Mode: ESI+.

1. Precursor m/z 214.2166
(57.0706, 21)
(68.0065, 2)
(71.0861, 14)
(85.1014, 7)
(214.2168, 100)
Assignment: The ion is C13H28NO+. RT = 828 s CE 30.
Fragment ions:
  57.0706 = C4H9+
  71.0861 = C5H11+
  85.1014 = C6H13+
  214.2168 = C13H28NO+ precursor

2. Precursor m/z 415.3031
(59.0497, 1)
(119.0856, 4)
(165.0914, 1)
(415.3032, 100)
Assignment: Likely formula C21H44O6 ([M+Na]+, ion C21H44NaO6+). Another ion of the same compound would help confirm this. RT = 828 s CE 30.
Fragment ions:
  59.0497 = C3H7O+
  119.0856 = C9H11+
  165.0914 = C10H13O2+
  415.3032 = C21H44NaO6+ precursor

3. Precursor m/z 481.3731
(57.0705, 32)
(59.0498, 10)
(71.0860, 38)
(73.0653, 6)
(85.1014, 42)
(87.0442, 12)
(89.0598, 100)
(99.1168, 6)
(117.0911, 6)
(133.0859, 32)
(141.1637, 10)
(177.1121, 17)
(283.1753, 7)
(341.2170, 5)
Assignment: The ion is C25H53O8+. Class: Organooxygen compounds. RT = 829 s CE 30.
Fragment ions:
  57.0705 = C4H9+
  59.0498 = C3H7O+
  71.0860 = C5H11+
  73.0653 = C4H9O+
  85.1014 = C6H13+
  87.0442 = C4H7O2+
  89.0598 = C4H9O2+
  99.1168 = C7H15+
  117.0911 = C6H13O2+
  141.1637 = C10H21+
  177.1121 = C8H17O4+
  283.1753 = C12H27O7+
  341.2170 = C15H33O8+

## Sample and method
MS platform: Thermo Scientific Q Exactive Plus
Repository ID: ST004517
